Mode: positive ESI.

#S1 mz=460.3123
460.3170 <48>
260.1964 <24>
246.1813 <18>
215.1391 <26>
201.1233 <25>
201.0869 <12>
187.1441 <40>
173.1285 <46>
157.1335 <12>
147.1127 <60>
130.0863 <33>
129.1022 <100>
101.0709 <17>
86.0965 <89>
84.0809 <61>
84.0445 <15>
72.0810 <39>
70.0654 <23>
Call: Ion C21H42N5O6+, likely [M+H]+ of C21H41N5O6; structure open. (p = 0.93). Elutes at 0.5 min.
Possible structures for C21H41N5O6 [M+H]+ (probability): CC(C)CC(N)C(=O)NC(C(=O)NC(C(=O)NC(CCCCN)C(=O)O)C(C)C)C(C)O (in silico) 6%; CC(C)CC(NC(=O)C(NC(=O)C(N)C(C)C)C(C)O)C(=O)NC(CCCCN)C(=O)O (in silico) 4%; none of these 90%
Annotated peaks: 70.0654 = C4H8N+; 72.0810 = C4H10N+; 84.0445 = C4H6NO+; 84.0809 = C5H10N+; 86.0965 = C5H12N+; 101.0709 = C4H9N2O+; 130.0863 = C6H12NO2+; 147.1127 = C6H15N2O2+; 157.1335 = C8H17N2O+; 173.1285 = C8H17N2O2+; 187.1441 = C9H19N2O2+; 201.0869 = C8H13N2O4+; 201.1233 = C9H17N2O3+; 215.1391 = C10H19N2O3+; 246.1813 = C11H24N3O3+; 260.1964 = C12H26N3O3+; 460.3170 = precursor

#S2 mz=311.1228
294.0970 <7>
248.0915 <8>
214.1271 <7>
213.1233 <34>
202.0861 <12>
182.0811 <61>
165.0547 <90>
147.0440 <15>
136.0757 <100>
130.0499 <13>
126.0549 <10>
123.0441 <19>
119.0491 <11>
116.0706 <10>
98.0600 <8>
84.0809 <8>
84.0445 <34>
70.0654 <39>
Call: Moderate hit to Glutamyltyrosine, NC(CCC(O)=NC(Cc1ccc(O)cc1)C(=O)O)C(=O)O; C14H18N2O6 as [M+H]+. The formula is firmer than the structure. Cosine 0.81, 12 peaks. Elutes at 0.5 min.
Annotated peaks: 84.0445 = C4H6NO+; 119.0491 = C8H7O+; 123.0441 = C7H7O2+; 130.0499 = C5H8NO3+; 136.0757 = C8H10NO+; 147.0440 = C9H7O2+; 165.0547 = C9H9O3+; 182.0811 = C9H12NO3+; 202.0861 = C12H12NO2+; 248.0915 = C13H14NO4+ loss of CH5NO2; 294.0970 = C14H16NO6+ loss of NH3

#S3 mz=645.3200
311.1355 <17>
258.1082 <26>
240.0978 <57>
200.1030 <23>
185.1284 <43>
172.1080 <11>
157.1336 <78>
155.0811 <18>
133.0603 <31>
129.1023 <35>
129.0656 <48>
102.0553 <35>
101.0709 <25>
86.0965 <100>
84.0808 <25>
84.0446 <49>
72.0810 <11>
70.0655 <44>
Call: Ion C26H45N8O11+, likely [M+H]+ of C26H44N8O11; structure open. (p = 0.98). Elutes at 0.5 min.
Annotated peaks: 70.0655 = C4H8N+; 72.0810 = C4H10N+; 84.0446 = C4H6NO+; 84.0808 = C5H10N+; 86.0965 = C5H12N+; 101.0709 = C4H9N2O+; 102.0553 = C4H8NO2+; 129.0656 = C5H9N2O2+; 133.0603 = C4H9N2O3+; 155.0811 = C7H11N2O2+; 157.1336 = C8H17N2O+; 172.1080 = C7H14N3O2+; 185.1284 = C9H17N2O2+; 200.1030 = C8H14N3O3+; 240.0978 = C10H14N3O4+; 258.1082 = C10H16N3O5+

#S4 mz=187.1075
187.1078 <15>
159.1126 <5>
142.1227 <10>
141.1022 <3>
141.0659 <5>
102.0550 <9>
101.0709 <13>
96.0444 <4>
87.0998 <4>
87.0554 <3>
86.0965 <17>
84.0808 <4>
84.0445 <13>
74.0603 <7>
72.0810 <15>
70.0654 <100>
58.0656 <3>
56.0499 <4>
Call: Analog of H-Pro-Val-OH (CC(C)C(NC(=O)C1CCCN1)C(=O)O); mass difference -28.0313, -C2H4. (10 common, 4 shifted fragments) Ion C8H15N2O3+, neutral C8H14N2O3. The formula is firmer than the structure. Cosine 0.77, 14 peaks. Elutes at 0.5 min.
Annotated peaks: 56.0499 = C3H6N+; 58.0656 = C3H8N+; 70.0654 = C4H8N+; 72.0810 = C4H10N+; 74.0603 = C3H8NO+; 84.0445 = C4H6NO+; 84.0808 = C5H10N+; 86.0965 = C5H12N+; 101.0709 = C4H9N2O+ loss of C4H6O2; 102.0550 = C4H8NO2+ loss of C4H7NO; 141.1022 = C7H13N2O+ loss of CH2O2; 159.1126 = C7H15N2O2+ loss of CO; 187.1078 = precursor

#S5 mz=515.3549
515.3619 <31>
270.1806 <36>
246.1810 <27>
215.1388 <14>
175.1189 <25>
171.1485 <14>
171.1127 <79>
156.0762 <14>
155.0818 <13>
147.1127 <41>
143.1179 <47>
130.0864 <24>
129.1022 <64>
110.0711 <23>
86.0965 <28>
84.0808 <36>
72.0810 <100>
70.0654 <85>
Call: Ion C24H47N6O6+, likely [M+H]+ of C24H46N6O6; structure open. (p = 0.97). Elutes at 0.5 min.
Possible structures for C24H46N6O6 [M+H]+ (probability): CC(N)C(=O)NC(C(=O)NC(C(=O)NC(C(=O)NC(CCCCN)C(=O)O)C(C)C)C(C)C)C(C)C (in silico) 18%; none of these 82%
Annotated peaks: 70.0654 = C4H8N+; 72.0810 = C4H10N+; 84.0808 = C5H10N+; 86.0965 = C5H12N+; 110.0711 = C5H8N3+; 130.0864 = C6H12NO2+; 143.1179 = C7H15N2O+; 147.1127 = C6H15N2O2+; 155.0818 = C7H11N2O2+; 156.0762 = C6H10N3O2+; 171.1127 = C8H15N2O2+; 171.1485 = C9H19N2O+; 175.1189 = C6H15N4O2+; 215.1388 = C10H19N2O3+; 246.1810 = C11H24N3O3+; 270.1806 = C13H24N3O3+

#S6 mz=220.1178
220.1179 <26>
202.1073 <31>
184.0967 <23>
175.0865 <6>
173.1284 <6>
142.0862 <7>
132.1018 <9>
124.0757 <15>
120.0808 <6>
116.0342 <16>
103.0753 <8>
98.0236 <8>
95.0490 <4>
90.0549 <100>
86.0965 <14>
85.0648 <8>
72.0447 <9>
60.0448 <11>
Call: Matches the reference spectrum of pantothenic acid. Formula C9H17NO5, ion [M+H]+, structure CC(C)(CO)C(O)C(=O)NCCC(=O)O. Elutes at 0.5 min.
Annotated peaks: 72.0447 = C3H6NO+; 85.0648 = C5H9O+; 86.0965 = C5H12N+; 90.0549 = C3H8NO2+; 95.0490 = C6H7O+; 98.0236 = C4H4NO2+; 103.0753 = C5H11O2+ (piece *C(O)C(C)(C)CO); 116.0342 = C4H6NO3+ (piece *C(=O)NCCC(=O)O); 124.0757 = C7H10NO+ loss of C2H8O4; 142.0862 = C7H12NO2+ loss of C2H6O3; 184.0967 = C9H14NO3+ loss of 2 H2O; 202.1073 = C9H16NO4+ loss of H2O; 220.1179 = precursor

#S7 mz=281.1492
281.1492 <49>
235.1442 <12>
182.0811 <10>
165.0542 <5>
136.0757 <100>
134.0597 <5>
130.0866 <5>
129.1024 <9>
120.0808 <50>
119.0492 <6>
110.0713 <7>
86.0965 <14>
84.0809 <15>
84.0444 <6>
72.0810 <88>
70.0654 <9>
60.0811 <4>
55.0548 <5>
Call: Ion C14H21N2O4+, likely [M+H]+ of C14H20N2O4; structure open. Likely class: Carboxylic acids and derivatives. (p = 0.99). Elutes at 0.5 min.
Possible structures for C14H20N2O4 [M+H]+ (probability): Val-Tyr, CC(C)C(N)C(=O)NC(Cc1ccc(O)cc1)C(=O)O 17%; Tyrosyl-Valine, CC(C)C(NC(=O)C(N)Cc1ccc(O)cc1)C(=O)O 4%; none of these 79%
Annotated peaks: 55.0548 = C4H7+; 60.0811 = C3H10N+; 70.0654 = C4H8N+; 72.0810 = C4H10N+; 84.0444 = C4H6NO+; 84.0809 = C5H10N+; 86.0965 = C5H12N+; 119.0492 = C8H7O+; 120.0808 = C8H10N+; 130.0866 = C6H12NO2+; 134.0597 = C8H8NO+; 136.0757 = C8H10NO+; 165.0542 = C9H9O3+; 182.0811 = C9H12NO3+ loss of C5H9NO; 235.1442 = C13H19N2O2+ loss of CH2O2; 281.1492 = precursor

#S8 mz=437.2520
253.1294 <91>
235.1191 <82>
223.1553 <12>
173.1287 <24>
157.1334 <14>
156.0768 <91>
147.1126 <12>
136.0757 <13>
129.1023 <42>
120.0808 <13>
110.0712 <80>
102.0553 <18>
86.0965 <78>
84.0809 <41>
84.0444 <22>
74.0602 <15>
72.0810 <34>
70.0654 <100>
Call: Ion C20H33N6O5+, likely [M+H]+ of C20H32N6O5; structure open. (p = 0.93). Elutes at 0.5 min.
Annotated peaks: 70.0654 = C4H8N+; 72.0810 = C4H10N+; 74.0602 = C3H8NO+; 84.0444 = C4H6NO+; 84.0809 = C5H10N+; 86.0965 = C5H12N+; 102.0553 = C4H8NO2+; 110.0712 = C5H8N3+; 120.0808 = C8H10N+; 136.0757 = C8H10NO+; 147.1126 = C6H15N2O2+; 156.0768 = C6H10N3O2+; 157.1334 = C8H17N2O+; 173.1287 = C8H17N2O2+; 223.1553 = C11H19N4O+; 235.1191 = C11H15N4O2+; 253.1294 = C11H17N4O3+

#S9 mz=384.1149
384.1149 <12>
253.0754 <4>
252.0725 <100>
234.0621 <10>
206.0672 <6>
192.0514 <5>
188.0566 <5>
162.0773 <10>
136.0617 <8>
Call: C14H17N5O8, seen as [M+H]+. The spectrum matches S-N6-succinyladenosine, O=C(O)CC(Nc1ncnc2c1ncn2C1OC(CO)C(O)C1O)C(=O)O (MSI level 2). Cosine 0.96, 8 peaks. Elutes at 0.5 min.
Annotated peaks: 136.0617 = C5H6N5+ protonated adenine; 162.0773 = C7H8N5+; 188.0566 = C8H6N5O+; 192.0514 = C7H6N5O2+; 206.0672 = C8H8N5O2+; 234.0621 = C9H8N5O3+; 252.0725 = C9H10N5O4+ (piece *n1cnc2c(NC(CC(=O)O)C(=O)O)ncnc21); 384.1149 = precursor

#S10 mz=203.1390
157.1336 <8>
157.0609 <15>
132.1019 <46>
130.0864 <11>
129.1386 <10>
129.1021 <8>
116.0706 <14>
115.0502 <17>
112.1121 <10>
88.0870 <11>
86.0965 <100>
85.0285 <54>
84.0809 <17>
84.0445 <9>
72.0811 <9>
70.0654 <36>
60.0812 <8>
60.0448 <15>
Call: Ion C9H19N2O3+, likely [M+H]+ of C9H18N2O3; structure open. (p = 0.88). Elutes at 0.5 min.
Annotated peaks: 60.0448 = C2H6NO+; 60.0812 = C3H10N+; 70.0654 = C4H8N+; 72.0811 = C4H10N+; 84.0445 = C4H6NO+; 84.0809 = C5H10N+; 85.0285 = C4H5O2+; 86.0965 = C5H12N+; 112.1121 = C7H14N+ loss of C2H5NO3; 115.0502 = C4H7N2O2+ loss of C5H12O; 116.0706 = C5H10NO2+ loss of C4H9NO; 129.1386 = C7H17N2+ loss of C2H2O3; 130.0864 = C6H12NO2+ loss of C3H7NO; 132.1019 = C6H14NO2+ loss of C3H5NO; 157.1336 = C8H17N2O+ loss of CH2O2

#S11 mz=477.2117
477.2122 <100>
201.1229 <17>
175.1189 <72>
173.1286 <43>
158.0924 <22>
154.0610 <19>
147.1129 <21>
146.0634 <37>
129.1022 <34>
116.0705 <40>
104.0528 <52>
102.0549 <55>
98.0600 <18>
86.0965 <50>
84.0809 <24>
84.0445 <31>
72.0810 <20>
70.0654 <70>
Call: Ion C18H33N6O7S+, likely [M+H]+ of C18H32N6O7S; structure open. (p = 0.95). Elutes at 0.5 min.
Possible structures for C18H32N6O7S [M+H]+ (probability): CSCCC(NC(C)=O)C(=O)NC(CCC(=O)O)C(=O)NC(CCCNC(=N)N)C(=O)O (in silico) 19%; none of these 81%
Annotated peaks: 70.0654 = C4H8N+; 72.0810 = C4H10N+; 84.0445 = C4H6NO+; 84.0809 = C5H10N+; 86.0965 = C5H12N+; 98.0600 = C5H8NO+; 102.0549 = C4H8NO2+; 104.0528 = C4H10NS+; 116.0705 = C5H10NO2+; 146.0634 = C6H12NOS+; 147.1129 = C6H15N2O2+; 154.0610 = C6H8N3O2+; 158.0924 = C6H12N3O2+; 173.1286 = C8H17N2O2+; 175.1189 = C6H15N4O2+; 201.1229 = C9H17N2O3+; 477.2122 = precursor

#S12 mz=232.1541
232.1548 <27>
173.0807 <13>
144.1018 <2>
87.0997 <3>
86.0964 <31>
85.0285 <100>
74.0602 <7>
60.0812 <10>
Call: Lipid: CAR 4:0 (C11H21NO4, [M+H]+). Elutes at 0.5 min.
Annotated peaks: 60.0812 = C3H10N+; 74.0602 = C3H8NO+; 85.0285 = C4H5O2+; 86.0964 = C5H12N+; 173.0807 = C8H13O4+ loss of C3H9N; 232.1548 = precursor

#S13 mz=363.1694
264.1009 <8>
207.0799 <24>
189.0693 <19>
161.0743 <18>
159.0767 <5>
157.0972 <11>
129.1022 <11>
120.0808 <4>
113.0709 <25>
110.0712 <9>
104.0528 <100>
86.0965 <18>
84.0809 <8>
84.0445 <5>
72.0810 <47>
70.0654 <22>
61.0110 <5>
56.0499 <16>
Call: Ion C14H27N4O5S+, likely [M+H]+ of C14H26N4O5S; structure open. (p = 0.99). Elutes at 0.6 min.
Possible structures for C14H26N4O5S [M+H]+ (probability): CSCCC(NC(=O)CNC(=O)C(N)C(C)C)C(=O)NCC(=O)O (in silico) 11%; none of these 89%
Annotated peaks: 56.0499 = C3H6N+; 61.0110 = C2H5S+; 70.0654 = C4H8N+; 72.0810 = C4H10N+; 84.0445 = C4H6NO+; 84.0809 = C5H10N+; 86.0965 = C5H12N+; 104.0528 = C4H10NS+; 110.0712 = C5H8N3+; 113.0709 = C5H9N2O+; 120.0808 = C8H10N+; 157.0972 = C7H13N2O2+; 159.0767 = C6H11N2O3+; 161.0743 = C6H13N2OS+; 189.0693 = C7H13N2O2S+; 207.0799 = C7H15N2O3S+; 264.1009 = C9H18N3O4S+ loss of C5H9NO

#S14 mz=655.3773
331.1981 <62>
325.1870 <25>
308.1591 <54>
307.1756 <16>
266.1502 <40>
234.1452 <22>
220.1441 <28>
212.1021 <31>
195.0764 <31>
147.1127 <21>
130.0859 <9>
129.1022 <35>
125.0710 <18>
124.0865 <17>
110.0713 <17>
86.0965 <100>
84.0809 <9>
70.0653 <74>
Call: Ion C29H51N8O9+, likely [M+H]+ of C29H50N8O9; structure open. (p = 0.96). Elutes at 0.6 min.
Annotated peaks: 70.0653 = C4H8N+; 84.0809 = C5H10N+; 86.0965 = C5H12N+; 110.0713 = C5H8N3+; 124.0865 = C6H10N3+; 125.0710 = C6H9N2O+; 130.0859 = C6H12NO2+; 147.1127 = C6H15N2O2+; 195.0764 = C9H11N2O3+; 212.1021 = C9H14N3O3+; 220.1441 = C12H18N3O+; 266.1502 = C13H20N3O3+; 308.1591 = C13H20N6O3+•; 325.1870 = C15H25N4O4+

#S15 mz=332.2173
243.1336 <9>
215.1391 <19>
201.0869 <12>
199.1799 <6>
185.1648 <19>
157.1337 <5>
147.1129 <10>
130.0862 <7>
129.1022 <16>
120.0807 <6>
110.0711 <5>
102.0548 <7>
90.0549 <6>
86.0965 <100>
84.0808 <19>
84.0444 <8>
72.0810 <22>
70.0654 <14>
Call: Ion C15H30N3O5+, likely [M+H]+ of C15H29N3O5; structure open. (p = 0.94). Elutes at 0.6 min.
Possible structures for C15H29N3O5 [M+H]+ (probability): Leu-Val-Thr, CC(C)CC(N)C(=O)NC(C(=O)NC(C(=O)O)C(C)O)C(C)C 8%; Ile-Val-Thr, CCC(C)C(N)C(=O)NC(C(=O)NC(C(=O)O)C(C)O)C(C)C 3%; none of these 89%
Annotated peaks: 70.0654 = C4H8N+; 72.0810 = C4H10N+; 84.0444 = C4H6NO+; 84.0808 = C5H10N+; 86.0965 = C5H12N+; 90.0549 = C3H8NO2+; 102.0548 = C4H8NO2+; 110.0711 = C5H8N3+; 120.0807 = C8H10N+; 130.0862 = C6H12NO2+; 147.1129 = C6H15N2O2+; 157.1337 = C8H17N2O+; 185.1648 = C10H21N2O+; 199.1799 = C11H23N2O+; 201.0869 = C8H13N2O4+; 215.1391 = C10H19N2O3+; 243.1336 = C11H19N2O4+ loss of C4H11NO

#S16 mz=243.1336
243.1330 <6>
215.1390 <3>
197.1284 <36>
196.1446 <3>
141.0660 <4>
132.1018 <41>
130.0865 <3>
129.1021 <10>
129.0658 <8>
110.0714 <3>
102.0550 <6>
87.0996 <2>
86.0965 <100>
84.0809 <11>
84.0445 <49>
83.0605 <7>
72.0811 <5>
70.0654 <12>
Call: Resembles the [M+H]+ spectrum of Pyroglutamylvaline (CC(C)C(NC(=O)C1CCC(=O)N1)C(=O)O, m/z 229.1183); the precursor differs by +CH2. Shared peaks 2, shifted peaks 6. That gives C11H18N2O4 ([M+H]+). Most simply one more CH2 (methylated form or homolog), position undetermined. The scaffold is a hypothesis. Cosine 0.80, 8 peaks. Elutes at 0.6 min.
Annotated peaks: 70.0654 = C4H8N+; 72.0811 = C4H10N+; 84.0445 = C4H6NO+; 84.0809 = C5H10N+; 86.0965 = C5H12N+; 129.0658 = C5H9N2O2+; 130.0865 = C6H12NO2+; 132.1018 = C6H14NO2+; 197.1284 = C10H17N2O2+ loss of CH2O2; 243.1330 = precursor

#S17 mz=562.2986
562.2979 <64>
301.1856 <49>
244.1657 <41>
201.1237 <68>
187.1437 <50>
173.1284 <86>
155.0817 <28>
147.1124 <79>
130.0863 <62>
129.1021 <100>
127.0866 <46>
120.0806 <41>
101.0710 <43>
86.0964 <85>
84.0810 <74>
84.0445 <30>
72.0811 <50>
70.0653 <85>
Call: Ion formula C26H40N7O7+; adduct and structure open. Likely class: Polypeptides. (p = 0.95). Elutes at 0.6 min.
Annotated peaks: 70.0653 = C4H8N+; 72.0811 = C4H10N+; 84.0445 = C4H6NO+; 84.0810 = C5H10N+; 86.0964 = C5H12N+; 101.0710 = C4H9N2O+; 120.0806 = C8H10N+; 127.0866 = C6H11N2O+; 130.0863 = C6H12NO2+; 147.1124 = C6H15N2O2+; 155.0817 = C7H11N2O2+; 173.1284 = C8H17N2O2+; 187.1437 = C9H19N2O2+; 201.1237 = C9H17N2O3+; 244.1657 = C11H22N3O3+; 301.1856 = C11H23N7O3+•; 562.2979 = precursor

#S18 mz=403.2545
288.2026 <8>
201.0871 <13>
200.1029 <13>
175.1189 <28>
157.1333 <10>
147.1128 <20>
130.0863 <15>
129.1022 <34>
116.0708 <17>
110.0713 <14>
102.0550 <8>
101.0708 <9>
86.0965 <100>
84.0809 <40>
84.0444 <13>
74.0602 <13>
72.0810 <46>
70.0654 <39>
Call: Ion C18H35N4O6+, likely [M+H]+ of C18H34N4O6; structure open. (p = 0.93). Elutes at 0.6 min.
Annotated peaks: 70.0654 = C4H8N+; 72.0810 = C4H10N+; 74.0602 = C3H8NO+; 84.0444 = C4H6NO+; 84.0809 = C5H10N+; 86.0965 = C5H12N+; 101.0708 = C4H9N2O+; 102.0550 = C4H8NO2+; 110.0713 = C5H8N3+; 116.0708 = C5H10NO2+; 130.0863 = C6H12NO2+; 147.1128 = C6H15N2O2+; 157.1333 = C8H17N2O+; 175.1189 = C6H15N4O2+; 200.1029 = C8H14N3O3+; 201.0871 = C8H13N2O4+

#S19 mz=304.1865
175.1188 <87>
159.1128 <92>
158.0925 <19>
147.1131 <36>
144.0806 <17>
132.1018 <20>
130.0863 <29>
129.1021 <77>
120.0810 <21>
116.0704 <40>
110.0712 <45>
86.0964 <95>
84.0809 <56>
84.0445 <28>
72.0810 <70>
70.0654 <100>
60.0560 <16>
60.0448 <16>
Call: Ion C13H26N3O5+, likely [M+H]+ of C13H25N3O5; structure open. Likely class: Polypeptides. (p = 0.91). Elutes at 0.6 min.
Annotated peaks: 60.0448 = C2H6NO+; 70.0654 = C4H8N+; 72.0810 = C4H10N+; 84.0445 = C4H6NO+; 84.0809 = C5H10N+; 86.0964 = C5H12N+; 110.0712 = C5H8N3+; 116.0704 = C5H10NO2+; 120.0810 = C8H10N+; 130.0863 = C6H12NO2+; 132.1018 = C6H14NO2+; 144.0806 = C10H10N+; 147.1131 = C6H15N2O2+; 158.0925 = C6H12N3O2+; 159.1128 = C7H15N2O2+

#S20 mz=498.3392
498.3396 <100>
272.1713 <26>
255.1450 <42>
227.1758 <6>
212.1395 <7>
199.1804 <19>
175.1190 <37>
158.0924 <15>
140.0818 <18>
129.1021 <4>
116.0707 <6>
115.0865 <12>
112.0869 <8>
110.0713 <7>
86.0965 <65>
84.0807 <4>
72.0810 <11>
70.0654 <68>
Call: Ion formula C23H44N7O5+; adduct and structure open. (p = 1.00). Elutes at 0.6 min.
Annotated peaks: 70.0654 = C4H8N+; 72.0810 = C4H10N+; 84.0807 = C5H10N+; 86.0965 = C5H12N+; 110.0713 = C5H8N3+; 112.0869 = C5H10N3+; 115.0865 = C5H11N2O+; 116.0707 = C5H10NO2+; 140.0818 = C6H10N3O+; 158.0924 = C6H12N3O2+; 175.1190 = C6H15N4O2+; 199.1804 = C11H23N2O+; 212.1395 = C10H18N3O2+; 227.1758 = C12H23N2O2+; 255.1450 = C11H19N4O3+; 272.1713 = C11H22N5O3+; 498.3396 = precursor

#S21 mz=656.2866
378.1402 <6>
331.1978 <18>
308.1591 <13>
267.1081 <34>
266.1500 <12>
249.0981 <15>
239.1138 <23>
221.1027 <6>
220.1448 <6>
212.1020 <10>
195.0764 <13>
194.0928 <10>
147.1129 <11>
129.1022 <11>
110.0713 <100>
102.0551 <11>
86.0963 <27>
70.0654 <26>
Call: Ion C27H42N7O12+, likely [M+H]+ of C27H41N7O12; structure open. (p = 0.90). Elutes at 0.7 min.
Possible structures for C27H41N7O12 [M+H]+ (probability): CC(C)CC(NC(=O)C(CCC(=O)O)NC(=O)C(CCC(=O)O)NC(=O)C(CCC(=O)O)NC(=O)C(N)Cc1cnc[nH]1)C(=O)O (in silico) 5%; CCC(C)C(NC(=O)C(CCC(=O)O)NC(=O)C(CCC(=O)O)NC(=O)C(CCC(=O)O)NC(=O)C(N)Cc1cnc[nH]1)C(=O)O (in silico) 5%; none of these 90%
Annotated peaks: 70.0654 = C4H8N+; 86.0963 = C5H12N+; 102.0551 = C4H8NO2+; 110.0713 = C5H8N3+; 147.1129 = C6H15N2O2+; 194.0928 = C9H12N3O2+; 195.0764 = C9H11N2O3+; 220.1448 = C12H18N3O+; 239.1138 = C10H15N4O3+; 249.0981 = C11H13N4O3+; 266.1500 = C13H20N3O3+; 308.1591 = C13H20N6O3+•; 331.1978 = C14H27N4O5+

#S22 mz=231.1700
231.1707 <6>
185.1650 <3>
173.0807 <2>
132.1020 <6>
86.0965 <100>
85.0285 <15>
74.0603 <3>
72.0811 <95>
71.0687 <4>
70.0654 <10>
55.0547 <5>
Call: Tentative: ValylIsoleucine (C11H22N2O3, [M+H]+), CCC(C)C(NC(=O)C(N)C(C)C)C(=O)O, or a close isomer. The isomer Leucylvaline (CC(C)CC(N)C(=O)NC(C(=O)O)C(C)C) fits about as well. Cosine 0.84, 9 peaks. Elutes at 0.7 min.
Annotated peaks: 55.0547 = C4H7+; 70.0654 = C4H8N+; 72.0811 = C4H10N+; 74.0603 = C3H8NO+; 86.0965 = C5H12N+; 132.1020 = C6H14NO2+ loss of C5H9NO; 185.1650 = C10H21N2O+ loss of CH2O2; 231.1707 = precursor

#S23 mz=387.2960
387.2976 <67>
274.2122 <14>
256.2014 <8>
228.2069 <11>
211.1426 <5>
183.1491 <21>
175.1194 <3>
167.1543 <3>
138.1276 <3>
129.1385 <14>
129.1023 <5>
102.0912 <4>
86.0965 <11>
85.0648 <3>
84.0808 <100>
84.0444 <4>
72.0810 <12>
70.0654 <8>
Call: Ion C19H39N4O4+, likely [M+H]+ of C19H38N4O4; structure open. (p = 0.98). Elutes at 0.7 min.
Annotated peaks: 70.0654 = C4H8N+; 72.0810 = C4H10N+; 84.0808 = C5H10N+; 86.0965 = C5H12N+; 129.1385 = C7H17N2+; 183.1491 = C10H19N2O+; 228.2069 = C12H26N3O+; 256.2014 = C13H26N3O2+; 274.2122 = C13H28N3O3+; 387.2976 = precursor

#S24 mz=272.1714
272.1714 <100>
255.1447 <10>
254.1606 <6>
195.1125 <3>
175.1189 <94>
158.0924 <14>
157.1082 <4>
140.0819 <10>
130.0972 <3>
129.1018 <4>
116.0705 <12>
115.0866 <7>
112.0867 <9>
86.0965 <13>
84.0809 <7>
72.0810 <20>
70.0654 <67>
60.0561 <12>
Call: Ion formula C11H22N5O3+; adduct and structure open. (p = 1.00). Elutes at 0.7 min.
Annotated peaks: 70.0654 = C4H8N+; 72.0810 = C4H10N+; 84.0809 = C5H10N+; 86.0965 = C5H12N+; 112.0867 = C5H10N3+; 115.0866 = C5H11N2O+; 116.0705 = C5H10NO2+; 140.0819 = C6H10N3O+; 157.1082 = C6H13N4O+; 158.0924 = C6H12N3O2+; 175.1189 = C6H15N4O2+ loss of C5H7NO; 254.1606 = C11H20N5O2+ loss of H2O; 255.1447 = C11H19N4O3+ loss of NH3; 272.1714 = precursor

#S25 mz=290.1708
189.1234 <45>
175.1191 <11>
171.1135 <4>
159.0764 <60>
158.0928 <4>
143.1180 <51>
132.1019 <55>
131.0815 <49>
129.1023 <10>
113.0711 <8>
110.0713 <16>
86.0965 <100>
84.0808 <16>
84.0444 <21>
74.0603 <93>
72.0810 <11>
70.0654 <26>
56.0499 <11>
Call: Ion C12H24N3O5+, likely [M+H]+ of C12H23N3O5; structure open. (p = 0.99). Elutes at 0.7 min.
Possible structures for C12H23N3O5 [M+H]+ (probability): Thr-Gly-Leu, CC(C)CC(NC(=O)CNC(=O)C(N)C(C)O)C(=O)O 29%; Thr-Gly-Ile, CCC(C)C(NC(=O)CNC(=O)C(N)C(C)O)C(=O)O 13%; none of these 58%
Annotated peaks: 56.0499 = C3H6N+; 70.0654 = C4H8N+; 72.0810 = C4H10N+; 74.0603 = C3H8NO+; 84.0444 = C4H6NO+; 84.0808 = C5H10N+; 86.0965 = C5H12N+; 110.0713 = C5H8N3+; 113.0711 = C5H9N2O+; 131.0815 = C5H11N2O2+; 132.1019 = C6H14NO2+; 143.1180 = C7H15N2O+; 158.0928 = C6H12N3O2+; 159.0764 = C6H11N2O3+; 189.1234 = C8H17N2O3+

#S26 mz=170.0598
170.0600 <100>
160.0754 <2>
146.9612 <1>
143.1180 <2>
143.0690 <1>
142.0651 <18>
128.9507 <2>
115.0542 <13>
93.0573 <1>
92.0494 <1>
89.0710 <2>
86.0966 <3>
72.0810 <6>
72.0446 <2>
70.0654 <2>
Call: Ion formula C11H8NO+; adduct and structure open. May be an in-source fragment. (p = 1.00). Elutes at 0.7 min.
Annotated peaks: 115.0542 = C9H7+ loss of C2HNO; 142.0651 = C10H8N+ loss of CO; 170.0600 = precursor

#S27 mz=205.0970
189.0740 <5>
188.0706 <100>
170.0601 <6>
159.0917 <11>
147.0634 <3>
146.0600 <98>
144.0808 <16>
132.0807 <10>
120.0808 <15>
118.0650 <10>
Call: Neutral formula C11H12N2O2 ([M+H]+); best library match Tryptophan, SMILES NC(Cc1c[nH]c2ccccc12)C(=O)O. Ambiguous: O=C(O)CNCc1c[nH]c2ccccc12 fits too. Elutes at 0.7 min.
Annotated peaks: 118.0650 = C8H8N+ loss of C3H5NO2; 132.0807 = C9H10N+ loss of C2H3NO2; 144.0808 = C10H10N+ loss of CH3NO2; 146.0600 = C9H8NO+ loss of C2H5NO; 159.0917 = C10H11N2+ loss of CH2O2; 170.0601 = C11H8NO+ loss of H2O + NH3; 188.0706 = C11H10NO2+ loss of NH3

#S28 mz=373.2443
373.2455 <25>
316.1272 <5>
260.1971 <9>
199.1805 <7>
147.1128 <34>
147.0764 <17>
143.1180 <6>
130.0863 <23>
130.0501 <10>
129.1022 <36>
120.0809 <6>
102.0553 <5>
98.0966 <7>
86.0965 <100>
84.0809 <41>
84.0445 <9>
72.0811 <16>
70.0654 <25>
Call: Level 3: related to the [M+H]+ ion of leucylvalyllysine, CC(C)CC(N)C(=O)NC(C(=O)NC(CCCCN)C(=O)O)C(C)C, with +O -H2 (+13.9793 Da). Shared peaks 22, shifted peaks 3. Ion C17H33N4O5+, neutral C17H32N4O5. The formula is firmer than the structure. Elutes at 0.7 min.
Annotated peaks: 70.0654 = C4H8N+; 72.0811 = C4H10N+; 84.0445 = C4H6NO+; 84.0809 = C5H10N+; 86.0965 = C5H12N+; 102.0553 = C4H8NO2+; 130.0501 = C5H8NO3+; 130.0863 = C6H12NO2+; 147.0764 = C5H11N2O3+; 147.1128 = C6H15N2O2+; 260.1971 = C12H26N3O3+; 373.2455 = precursor

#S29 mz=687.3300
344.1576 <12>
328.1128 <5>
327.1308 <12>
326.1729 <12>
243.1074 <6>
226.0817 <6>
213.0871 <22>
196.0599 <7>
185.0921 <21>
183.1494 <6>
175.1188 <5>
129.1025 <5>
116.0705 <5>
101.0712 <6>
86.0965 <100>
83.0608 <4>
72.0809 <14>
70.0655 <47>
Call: Ion C28H47N8O12+, likely [M+H]+ of C28H46N8O12; structure open. (p = 0.93). Elutes at 0.7 min.
Possible structures for C28H46N8O12 [M+H]+ (probability): CCC(C)C(NC(=O)C1CCCN1C(=O)C(N)CC(=O)O)C(=O)NC(CCC(N)=O)C(=O)NC(CC(N)=O)C(=O)NC(C(=O)O)C(C)O (in silico) 16%; none of these 84%
Annotated peaks: 70.0655 = C4H8N+; 72.0809 = C4H10N+; 86.0965 = C5H12N+; 101.0712 = C4H9N2O+; 116.0705 = C5H10NO2+; 175.1188 = C6H15N4O2+; 183.1494 = C10H19N2O+; 185.0921 = C8H13N2O3+; 196.0599 = C9H10NO4+; 213.0871 = C9H13N2O4+; 226.0817 = C9H12N3O4+; 243.1074 = C8H19O8+; 326.1729 = C16H20N7O+

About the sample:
Species: Mus musculus
Acquired on: Q Exactive
Study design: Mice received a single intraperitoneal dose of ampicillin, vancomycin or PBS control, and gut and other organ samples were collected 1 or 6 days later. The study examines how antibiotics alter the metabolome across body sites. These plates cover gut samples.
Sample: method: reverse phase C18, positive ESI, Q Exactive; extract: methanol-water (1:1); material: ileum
Study: ABX 3D Mouse Plates 1-16
